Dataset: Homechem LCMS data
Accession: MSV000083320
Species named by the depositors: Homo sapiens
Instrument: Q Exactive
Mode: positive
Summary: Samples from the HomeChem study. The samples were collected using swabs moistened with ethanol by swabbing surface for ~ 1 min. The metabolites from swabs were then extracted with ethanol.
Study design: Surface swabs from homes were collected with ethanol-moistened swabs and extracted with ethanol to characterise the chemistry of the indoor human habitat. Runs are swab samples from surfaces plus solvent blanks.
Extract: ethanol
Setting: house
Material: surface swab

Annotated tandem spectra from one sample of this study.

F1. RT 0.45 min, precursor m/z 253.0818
85.028 : 1
115.038 : 2
120.081 : 2
121.040 : 20 "C6H5N2O+"
136.062 : 3
136.075 : 1
137.065 : 3
139.050 : 11 "C6H7N2O2+"
173.071 : 1
191.081 : 1
209.091 : 2
217.061 : 11 "C11H9N2O3+ (loss of 2 H2O)"
235.071 : 100 "C11H11N2O4+ (loss of H2O)"
235.109 : 3
253.082 : 29 "precursor"
Assignment: C11H13N2O5+; most likely C11H12N2O5 as [M+H]+. No structure assigned. (p = 0.93).
Ranked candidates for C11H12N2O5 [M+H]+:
- 15% O=C(O)CCCC(=O)Nc1ncccc1C(=O)O (in silico)
- 85% not listed

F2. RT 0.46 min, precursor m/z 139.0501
79.054 : 2
83.049 : 3
83.086 : 1
91.054 : 2
93.045 : 6 "C5H5N2+ (loss of CH2O2)"
93.070 : 7
95.049 : 3
95.060 : 4 "C5H7N2+ (loss of CO2)"
97.051 : 1
97.065 : 9
111.044 : 2
111.080 : 7
121.039 : 100 "C6H5N2O+ (loss of H2O)"
139.050 : 31 "precursor"
Assignment: Ion formula C6H7N2O2+; adduct and structure open. (p = 1.00)

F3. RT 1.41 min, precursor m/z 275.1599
83.085 : 22 "C6H11+"
84.044 : 30 "C4H6NO+"
111.080 : 69 "C7H11O+"
116.107 : 100 "C6H14NO+"
129.065 : 28 "C5H9N2O2+"
130.050 : 72 "C5H8NO3+"
139.925 : 16
147.076 : 38 "C5H11N2O3+"
257.149 : 35 "C12H21N2O4+ (loss of H2O)"
Assignment: C12H23N2O5+; most likely C12H22N2O5 as [M+H]+. No structure assigned. (p = 0.91).
Ranked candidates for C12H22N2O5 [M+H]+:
- 8% N(2)-(3-hydroxy-3-methylhexanoyl)-glutamine, CCCC(C)(O)CC(=O)NC(CCC(N)=O)C(=O)O
- 3% 5-amino-2-(3-hydroxyheptanoylamino)-5-oxopentanoic acid, CCCCC(O)CC(=O)NC(CCC(N)=O)C(=O)O (in silico)
- 3% NC(=O)CCC(NC(=O)CCCCCCO)C(=O)O (in silico)
- 86% not listed

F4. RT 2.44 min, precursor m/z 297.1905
87.044 : 2
89.060 : 86 "C4H9O2+"
103.075 : 100 "C5H11O2+"
107.070 : 1
133.086 : 31 "C6H13O3+"
147.101 : 14 "C7H15O3+"
177.112 : 5 "C8H17O4+"
253.163 : 2
297.192 : 3 "precursor"
Assignment: Ion formula C13H29O7+; adduct and structure open. (p = 1.00)

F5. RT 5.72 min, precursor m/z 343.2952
81.070 : 2
88.075 : 3
95.085 : 3
107.086 : 1
109.101 : 2
115.086 : 100 "C5H11N2O+"
116.070 : 23 "C5H10NO2+"
119.085 : 1
121.101 : 2
133.096 : 5 "C5H13N2O2+"
145.101 : 2
254.247 : 81 "C16H32NO+ (loss of C3H7NO2)"
255.231 : 2
282.279 : 6 "C18H36NO+ (loss of CH3NO2)"
298.273 : 8 "C18H36NO2+ (loss of CH3NO)"
315.300 : 8 "C18H39N2O2+ (loss of CO)"
325.285 : 10 "C19H37N2O2+ (loss of H2O)"
343.295 : 2 "precursor"
Assignment: Ion formula C19H39N2O3+; adduct and structure open. (p = 0.99)

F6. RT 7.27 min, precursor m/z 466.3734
81.070 : 2
83.086 : 3
85.101 : 5 "C6H13+"
87.044 : 100 "C4H7O2+"
89.060 : 16
95.049 : 2
95.085 : 2
97.101 : 2
103.039 : 13 "C4H7O3+"
103.075 : 9 "C5H11O2+"
121.085 : 2
131.070 : 3
133.086 : 6
193.885 : 2
194.860 : 2
241.083 : 2
Assignment: C24H52NO7+; most likely C24H48O7 as [M+NH4]+. No structure assigned. Likely class: Carboxylic acids and derivatives. (p = 0.88).
Ranked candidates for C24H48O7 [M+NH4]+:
- 30% CCCCCCCCCCCCOCCOCCOCCOCCOCCOC(C)=O
- 13% CCCCCCCCCCCCCCOCCOCCOCCOCCOCC(=O)O
- 3% CCCCCCCCCCCCCCOC(=O)COCCOCCOCCOCCO (in silico)
- 54% not listed

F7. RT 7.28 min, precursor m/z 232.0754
76.938 : 1
95.049 : 4
100.117 : 2
105.033 : 44 "C7H5O+"
166.919 : 2
176.062 : 4
177.070 : 15 "C14H9+ (loss of C2HNO)"
195.080 : 5
203.073 : 12 "C15H9N+•"
204.081 : 53 "C15H10N+ (loss of CO)"
205.076 : 5
216.980 : 2
222.091 : 7
232.075 : 100 "precursor"
Assignment: Ion formula C16H10NO+; adduct and structure open. (p = 1.00)

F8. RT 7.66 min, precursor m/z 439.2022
153.070 : 1
233.035 : 2
327.077 : 100 "C18H16O4P+"
383.140 : 37 "C22H24O4P+ (loss of C4H8)"
439.202 : 34 "precursor"
Assignment: C26H32O4P+; most likely C26H31O4P as [M+H]+. No structure assigned. (p = 0.98).
Ranked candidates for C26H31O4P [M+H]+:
- 16% bis(4-tert-butylphenyl) phenyl phosphate, CC(C)(C)c1ccc(OP(=O)(Oc2ccccc2)Oc2ccc(C(C)(C)C)cc2)cc1
- 15% bis(2-tert-butylphenyl) phenyl phosphate, CC(C)(C)c1ccccc1OP(=O)(Oc1ccccc1)Oc1ccccc1C(C)(C)C
- 5% (2,4-ditert-butylphenyl) diphenyl phosphate, CC(C)(C)c1ccc(OP(=O)(Oc2ccccc2)Oc2ccccc2)c(C(C)(C)C)c1
- 3% bis(3-tert-butylphenyl) phenyl phosphate, CC(C)(C)c1cccc(OP(=O)(Oc2ccccc2)Oc2cccc(C(C)(C)C)c2)c1
- 61% not listed
